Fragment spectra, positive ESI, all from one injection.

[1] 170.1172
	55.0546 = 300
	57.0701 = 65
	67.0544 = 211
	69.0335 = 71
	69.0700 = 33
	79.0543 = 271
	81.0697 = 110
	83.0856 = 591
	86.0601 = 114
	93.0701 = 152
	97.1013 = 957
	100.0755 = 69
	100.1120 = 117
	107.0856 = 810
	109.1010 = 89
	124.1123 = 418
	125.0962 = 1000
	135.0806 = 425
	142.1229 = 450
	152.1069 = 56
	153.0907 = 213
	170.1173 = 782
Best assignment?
Composition C9H16NO2+; not identified further. Confidence 1.00. tR 0.0 min. CE 30.
Annotated peaks: 55.0546 = C4H7+; 57.0701 = C4H9+; 67.0544 = C5H7+; 69.0335 = C4H5O+; 79.0543 = C6H7+; 81.0697 = C6H9+; 83.0856 = C6H11+; 86.0601 = C4H8NO+; 93.0701 = C7H9+; 97.1013 = C7H13+; 100.0755 = C5H10NO+; 100.1120 = C6H14N+; 107.0856 = C8H11+; 109.1010 = C8H13+; 124.1123 = C8H14N+; 125.0962 = C8H13O+; 135.0806 = C9H11O+; 142.1229 = C8H16NO+; 152.1069 = C9H14NO+; 153.0907 = C9H13O2+; 170.1173 = C9H16NO2+ precursor

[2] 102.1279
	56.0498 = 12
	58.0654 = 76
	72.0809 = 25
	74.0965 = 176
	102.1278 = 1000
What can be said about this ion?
Likely formula C6H15N ([M+H]+, ion C6H16N+). Likely class: Organonitrogen compounds. Confidence 0.92. tR 0.1 min. CE 30.
Chance of each structure for C6H15N [M+H]+: Triethylamine, CCN(CC)CC, p=45%; not listed, p=55%
Annotated peaks: 58.0654 = C3H8N+; 72.0809 = C4H10N+; 74.0965 = C4H12N+; 102.1278 = C6H16N+ precursor

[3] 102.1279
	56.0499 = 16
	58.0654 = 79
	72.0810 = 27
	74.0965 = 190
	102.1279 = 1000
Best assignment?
Likely formula C6H15N ([M+H]+, ion C6H16N+). Likely class: Organonitrogen compounds. Confidence 0.92. tR 0.2 min. CE 30.
Chance of each structure for C6H15N [M+H]+: Triethylamine, CCN(CC)CC, p=45%; not listed, p=55%
Annotated peaks: 58.0654 = C3H8N+; 72.0810 = C4H10N+; 74.0965 = C4H12N+; 102.1279 = C6H16N+ precursor

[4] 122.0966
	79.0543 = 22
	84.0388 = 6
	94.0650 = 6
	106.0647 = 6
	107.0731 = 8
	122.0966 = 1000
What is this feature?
Likely formula C8H11N ([M+H]+, ion C8H12N+). Confidence 0.97. tR 0.1 min. CE 30.
Chance of each structure for C8H11N [M+H]+: 2,5-Xylidine, Cc1ccc(C)c(N)c1, p=34%; 5-Ethyl-2-methylpyridine, CCc1ccc(C)nc1, p=9%; 2,4-Dimethylaniline, Cc1ccc(N)c(C)c1, p=6%; not listed, p=51%
Annotated peaks: 79.0543 = C6H7+; 94.0650 = C6H8N+; 106.0647 = C7H8N+; 107.0731 = C7H9N+•; 122.0966 = C8H12N+ precursor

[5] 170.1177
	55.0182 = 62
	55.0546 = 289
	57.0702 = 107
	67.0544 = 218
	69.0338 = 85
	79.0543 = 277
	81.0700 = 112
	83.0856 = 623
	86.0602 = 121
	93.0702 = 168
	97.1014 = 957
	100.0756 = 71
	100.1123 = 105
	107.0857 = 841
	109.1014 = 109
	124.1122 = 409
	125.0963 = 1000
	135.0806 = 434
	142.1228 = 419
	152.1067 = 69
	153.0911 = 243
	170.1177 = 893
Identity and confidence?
Composition C9H16NO2+; not identified further. Confidence 1.00. tR 0.2 min. CE 30.
Annotated peaks: 55.0182 = C3H3O+; 55.0546 = C4H7+; 57.0702 = C4H9+; 67.0544 = C5H7+; 69.0338 = C4H5O+; 79.0543 = C6H7+; 81.0700 = C6H9+; 83.0856 = C6H11+; 86.0602 = C4H8NO+; 93.0702 = C7H9+; 97.1014 = C7H13+; 100.0756 = C5H10NO+; 100.1123 = C6H14N+; 107.0857 = C8H11+; 109.1014 = C8H13+; 124.1122 = C8H14N+; 125.0963 = C8H13O+; 135.0806 = C9H11O+; 142.1228 = C8H16NO+; 152.1067 = C9H14NO+; 153.0911 = C9H13O2+; 170.1177 = C9H16NO2+ precursor

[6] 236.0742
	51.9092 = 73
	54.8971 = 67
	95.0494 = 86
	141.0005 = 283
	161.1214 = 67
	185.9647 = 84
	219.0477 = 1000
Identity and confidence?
[M+NH4]+ of C12H10O2S: Diphenylsulfone, O=S(=O)(c1ccccc1)c1ccccc1. Likely class: Benzene and substituted derivatives. Confidence 0.94. tR 0.2 min. CE 30.
Chance of each structure for C12H10O2S [M+NH4]+: Diphenylsulfone, O=S(=O)(c1ccccc1)c1ccccc1, p=94%; not listed, p=6%
Annotated peaks: 95.0494 = C6H7O+; 141.0005 = C6H5O2S+ (*S(=O)(=O)c1ccccc1); 219.0477 = C12H11O2S+

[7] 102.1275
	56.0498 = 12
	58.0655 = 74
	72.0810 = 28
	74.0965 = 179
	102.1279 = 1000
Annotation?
Likely formula C6H15N ([M+H]+, ion C6H16N+). Likely class: Organonitrogen compounds. Confidence 0.92. tR 0.0 min. CE 30.
Chance of each structure for C6H15N [M+H]+: Triethylamine, CCN(CC)CC, p=45%; not listed, p=55%
Annotated peaks: 58.0655 = C3H8N+; 72.0810 = C4H10N+; 74.0965 = C4H12N+; 102.1279 = C6H16N+ precursor

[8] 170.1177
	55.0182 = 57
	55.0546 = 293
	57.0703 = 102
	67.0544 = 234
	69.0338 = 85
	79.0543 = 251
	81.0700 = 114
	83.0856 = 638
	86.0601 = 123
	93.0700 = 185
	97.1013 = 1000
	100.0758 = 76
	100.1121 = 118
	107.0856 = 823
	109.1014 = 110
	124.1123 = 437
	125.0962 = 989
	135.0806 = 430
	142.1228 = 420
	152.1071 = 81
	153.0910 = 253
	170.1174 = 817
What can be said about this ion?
Composition C9H16NO2+; not identified further. Confidence 1.00. tR 0.1 min. CE 30.
Annotated peaks: 55.0182 = C3H3O+; 55.0546 = C4H7+; 57.0703 = C4H9+; 67.0544 = C5H7+; 69.0338 = C4H5O+; 79.0543 = C6H7+; 81.0700 = C6H9+; 83.0856 = C6H11+; 86.0601 = C4H8NO+; 93.0700 = C7H9+; 97.1013 = C7H13+; 100.0758 = C5H10NO+; 100.1121 = C6H14N+; 107.0856 = C8H11+; 109.1014 = C8H13+; 124.1123 = C8H14N+; 125.0962 = C8H13O+; 135.0806 = C9H11O+; 142.1228 = C8H16NO+; 152.1071 = C9H14NO+; 153.0910 = C9H13O2+; 170.1174 = C9H16NO2+ precursor

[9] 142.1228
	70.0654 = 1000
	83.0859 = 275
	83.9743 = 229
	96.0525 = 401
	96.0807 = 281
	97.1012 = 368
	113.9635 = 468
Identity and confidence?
Composition C8H16NO+; not identified further. Confidence 0.99. tR 0.2 min. CE 30.
Chance of each structure for C8H17NO2 [M+H-H2O]+: Pregabalin, CC(C)CC(CN)CC(=O)O, p=14%; not listed, p=86%
Annotated peaks: 70.0654 = C4H8N+; 83.0859 = C6H11+; 96.0807 = C6H10N+; 97.1012 = C7H13+

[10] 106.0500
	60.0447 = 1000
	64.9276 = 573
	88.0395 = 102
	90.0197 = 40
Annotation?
Likely formula C3H7NO3 ([M+H]+, ion C3H8NO3+). Likely class: Carboxylic acids and derivatives. Confidence 0.98. tR 0.0 min. CE 30.
Chance of each structure for C3H7NO3 [M+H]+: SERINE, NC(CO)C(=O)O, p=41%; not listed, p=59%
Annotated peaks: 60.0447 = C2H6NO+; 88.0395 = C3H6NO2+

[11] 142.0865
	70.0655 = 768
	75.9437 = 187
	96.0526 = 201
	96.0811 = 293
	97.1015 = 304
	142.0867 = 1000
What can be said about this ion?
Composition C7H12NO2+; not identified further. Confidence 0.99. tR 0.2 min. CE 30.
Chance of each structure for C7H11NO2 [M+H]+: 3,5,6-trimethyl-3,4-dihydro-1,4-oxazin-2-one, CC1=C(C)OC(=O)C(C)N1, p=6%; 1-pyrrolidin-2-ylpropane-1,2-dione, CC(=O)C(=O)C1CCCN1, p=4%; 3-hydroxy-1-[(2S)-pyrrolidin-2-yl]prop-2-en-1-one, O=C(C=CO)C1CCCN1, p=3%; not listed, p=87%
Annotated peaks: 70.0655 = C4H8N+; 96.0811 = C6H10N+; 142.0867 = C7H12NO2+ precursor

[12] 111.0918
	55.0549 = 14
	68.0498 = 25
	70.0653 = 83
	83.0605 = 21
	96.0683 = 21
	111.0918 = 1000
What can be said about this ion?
Composition C6H11N2+; not identified further. Confidence 1.00. tR 0.1 min. CE 30.
Annotated peaks: 55.0549 = C4H7+; 68.0498 = C4H6N+; 70.0653 = C4H8N+; 83.0605 = C4H7N2+; 111.0918 = C6H11N2+ precursor

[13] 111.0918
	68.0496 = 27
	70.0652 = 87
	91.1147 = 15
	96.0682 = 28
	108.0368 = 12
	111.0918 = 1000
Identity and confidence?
Composition C6H11N2+; not identified further. Confidence 1.00. tR 0.1 min. CE 30.
Annotated peaks: 68.0496 = C4H6N+; 70.0652 = C4H8N+; 111.0918 = C6H11N2+ precursor

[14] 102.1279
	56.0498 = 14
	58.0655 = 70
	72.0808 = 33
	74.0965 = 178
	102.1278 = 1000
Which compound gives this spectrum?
Likely formula C6H15N ([M+H]+, ion C6H16N+). Likely class: Organonitrogen compounds. Confidence 0.92. tR 0.1 min. CE 30.
Chance of each structure for C6H15N [M+H]+: Triethylamine, CCN(CC)CC, p=45%; not listed, p=55%
Annotated peaks: 58.0655 = C3H8N+; 72.0808 = C4H10N+; 74.0965 = C4H12N+; 102.1278 = C6H16N+ precursor

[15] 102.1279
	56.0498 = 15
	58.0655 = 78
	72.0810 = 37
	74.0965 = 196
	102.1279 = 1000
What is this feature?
Likely formula C6H15N ([M+H]+, ion C6H16N+). Likely class: Organonitrogen compounds. Confidence 0.92. tR 0.2 min. CE 30.
Chance of each structure for C6H15N [M+H]+: Triethylamine, CCN(CC)CC, p=45%; not listed, p=55%
Annotated peaks: 58.0655 = C3H8N+; 72.0810 = C4H10N+; 74.0965 = C4H12N+; 102.1279 = C6H16N+ precursor

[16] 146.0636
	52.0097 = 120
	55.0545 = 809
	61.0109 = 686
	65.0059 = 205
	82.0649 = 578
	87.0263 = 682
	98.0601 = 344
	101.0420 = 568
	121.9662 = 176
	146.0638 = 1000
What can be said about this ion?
Composition C6H12NOS+; not identified further. Confidence 0.93. tR 0.1 min. CE 30.
Annotated peaks: 55.0545 = C4H7+; 61.0109 = C2H5S+; 65.0059 = CH5OS+; 82.0649 = C5H8N+; 87.0263 = C4H7S+; 98.0601 = C5H8NO+; 101.0420 = C5H9S+; 146.0638 = C6H12NOS+ precursor

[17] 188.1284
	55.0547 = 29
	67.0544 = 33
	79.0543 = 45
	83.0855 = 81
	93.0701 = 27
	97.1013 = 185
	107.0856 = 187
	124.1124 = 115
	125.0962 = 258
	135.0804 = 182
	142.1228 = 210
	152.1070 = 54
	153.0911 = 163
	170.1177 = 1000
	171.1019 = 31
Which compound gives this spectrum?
Likely formula C9H17NO3 ([M+H]+, ion C9H18NO3+). Confidence 0.98. tR 0.2 min. CE 30.
Chance of each structure for C9H17NO3 [M+H]+: 9-amino-9-oxononanoic acid, NC(=O)CCCCCCCC(=O)O, p=35%; 8-amino-7-oxononanoic acid, CC(N)C(=O)CCCCCC(=O)O, p=7%; 8-amino-2-methyl-8-oxooctanoic acid, CC(CCCCCC(N)=O)C(=O)O, p=5%; not listed, p=53%
Annotated peaks: 79.0543 = C6H7+; 83.0855 = C6H11+; 97.1013 = C7H13+; 107.0856 = C8H11+; 124.1124 = C8H14N+; 125.0962 = C8H13O+; 135.0804 = C9H11O+; 142.1228 = C8H16NO+; 152.1070 = C9H14NO+; 153.0911 = C9H13O2+; 170.1177 = C9H16NO2+

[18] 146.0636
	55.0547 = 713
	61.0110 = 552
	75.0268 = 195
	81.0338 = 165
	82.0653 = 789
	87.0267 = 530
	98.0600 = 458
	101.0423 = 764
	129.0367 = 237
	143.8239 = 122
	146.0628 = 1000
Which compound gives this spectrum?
Composition C6H12NOS+; not identified further. Likely class: Sulfoxides. Confidence 1.00. tR 0.2 min. CE 30.
Annotated peaks: 55.0547 = C4H7+; 61.0110 = C2H5S+; 75.0268 = C3H7S+; 81.0338 = C5H5O+; 82.0653 = C5H8N+; 87.0267 = C4H7S+; 98.0600 = C5H8NO+; 101.0423 = C5H9S+; 129.0367 = C6H9OS+; 146.0628 = C6H12NOS+ precursor

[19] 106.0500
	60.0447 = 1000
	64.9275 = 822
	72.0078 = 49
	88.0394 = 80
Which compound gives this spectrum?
Likely formula C3H7NO3 ([M+H]+, ion C3H8NO3+). Confidence 0.97. tR 0.1 min. CE 30.
Chance of each structure for C3H7NO3 [M+H]+: SERINE, NC(CO)C(=O)O, p=40%; not listed, p=60%
Annotated peaks: 60.0447 = C2H6NO+; 72.0078 = C2H2NO2+; 88.0394 = C3H6NO2+

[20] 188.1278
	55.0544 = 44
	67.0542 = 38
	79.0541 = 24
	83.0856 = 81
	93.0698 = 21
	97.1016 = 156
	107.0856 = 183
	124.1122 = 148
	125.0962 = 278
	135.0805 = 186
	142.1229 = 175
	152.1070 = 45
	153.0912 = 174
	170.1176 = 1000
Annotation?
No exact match. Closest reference: Azelaic acid, O=C(O)CCCCCCCC(=O)O ([M+H]+ 189.1121), shifted by -0.9840 (+HN -O). So [M+H]+ of C9H17NO3. Reads as O replaced by NH (such as acid to amide). Treat the relationship as a lead only. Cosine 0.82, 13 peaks. tR 0.0 min. CE 30.
Annotated peaks: 55.0544 = C4H7+; 67.0542 = C5H7+; 79.0541 = C6H7+; 83.0856 = C6H11+; 93.0698 = C7H9+; 97.1016 = C7H13+; 107.0856 = C8H11+; 124.1122 = C8H14N+; 125.0962 = C8H13O+; 135.0805 = C9H11O+; 142.1229 = C8H16NO+; 152.1070 = C9H14NO+; 153.0912 = C9H13O2+; 170.1176 = C9H16NO2+

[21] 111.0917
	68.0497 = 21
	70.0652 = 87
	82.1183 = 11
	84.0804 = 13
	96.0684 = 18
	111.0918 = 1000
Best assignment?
Composition C6H11N2+; not identified further. Confidence 1.00. tR 0.0 min. CE 30.
Annotated peaks: 68.0497 = C4H6N+; 70.0652 = C4H8N+; 84.0804 = C5H10N+; 111.0918 = C6H11N2+ precursor

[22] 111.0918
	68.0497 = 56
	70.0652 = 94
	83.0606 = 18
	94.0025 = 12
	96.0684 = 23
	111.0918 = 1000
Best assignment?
Composition C6H11N2+; not identified further. Confidence 1.00. tR 0.2 min. CE 30.
Annotated peaks: 68.0497 = C4H6N+; 70.0652 = C4H8N+; 83.0606 = C4H7N2+; 111.0918 = C6H11N2+ precursor

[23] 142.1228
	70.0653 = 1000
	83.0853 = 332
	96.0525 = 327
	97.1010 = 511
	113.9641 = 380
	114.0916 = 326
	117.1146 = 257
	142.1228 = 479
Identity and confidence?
Composition C8H16NO+; not identified further. Confidence 0.99. tR 0.1 min. CE 30.
Chance of each structure for C8H17NO2 [M+H-H2O]+: Pregabalin, CC(C)CC(CN)CC(=O)O, p=14%; not listed, p=86%
Annotated peaks: 70.0653 = C4H8N+; 83.0853 = C6H11+; 97.1010 = C7H13+; 114.0916 = C6H12NO+; 142.1228 = C8H16NO+ precursor

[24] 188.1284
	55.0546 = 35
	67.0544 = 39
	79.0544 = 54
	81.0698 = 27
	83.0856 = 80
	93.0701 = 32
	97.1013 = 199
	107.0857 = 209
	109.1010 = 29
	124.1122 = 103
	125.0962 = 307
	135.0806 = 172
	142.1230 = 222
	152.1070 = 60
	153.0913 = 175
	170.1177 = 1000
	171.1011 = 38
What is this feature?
Level 3: related to the [M+H]+ ion of Azelaic acid, O=C(O)CCCCCCCC(=O)O, with +HN -O (-0.9840 Da). Ion C9H18NO3+, neutral C9H17NO3. Likely change: O replaced by NH (such as acid to amide). The link is tentative. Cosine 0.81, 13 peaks. tR 0.1 min. CE 30.
Annotated peaks: 55.0546 = C4H7+; 67.0544 = C5H7+; 79.0544 = C6H7+; 81.0698 = C6H9+; 83.0856 = C6H11+; 93.0701 = C7H9+; 97.1013 = C7H13+; 107.0857 = C8H11+; 109.1010 = C8H13+; 124.1122 = C8H14N+; 125.0962 = C8H13O+; 135.0806 = C9H11O+; 142.1230 = C8H16NO+; 152.1070 = C9H14NO+; 153.0913 = C9H13O2+; 170.1177 = C9H16NO2+; 171.1011 = C9H15O3+

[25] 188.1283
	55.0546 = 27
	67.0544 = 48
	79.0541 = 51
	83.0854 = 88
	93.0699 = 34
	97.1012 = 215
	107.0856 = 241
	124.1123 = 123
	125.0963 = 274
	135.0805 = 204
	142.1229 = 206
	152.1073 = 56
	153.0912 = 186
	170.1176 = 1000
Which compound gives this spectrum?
Likely formula C9H17NO3 ([M+H]+, ion C9H18NO3+). Likely class: Fatty Acyls. Confidence 0.98. tR 0.1 min. CE 30.
Chance of each structure for C9H17NO3 [M+H]+: 9-amino-9-oxononanoic acid, NC(=O)CCCCCCCC(=O)O, p=35%; 8-amino-7-oxononanoic acid, CC(N)C(=O)CCCCCC(=O)O, p=7%; 8-amino-2-methyl-8-oxooctanoic acid, CC(CCCCCC(N)=O)C(=O)O, p=5%; not listed, p=53%
Annotated peaks: 67.0544 = C5H7+; 79.0541 = C6H7+; 83.0854 = C6H11+; 97.1012 = C7H13+; 107.0856 = C8H11+; 124.1123 = C8H14N+; 125.0963 = C8H13O+; 135.0805 = C9H11O+; 142.1229 = C8H16NO+; 152.1073 = C9H14NO+; 153.0912 = C9H13O2+; 170.1176 = C9H16NO2+

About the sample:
Organism or sample type: Arabidopsis thaliana
Instrument: Thermo Q Exactive HF hybrid Orbitrap
Material: plant tissue
Method: HILIC amide, positive mode
Title: Arabidopsis Nit1 knockout metabolomics
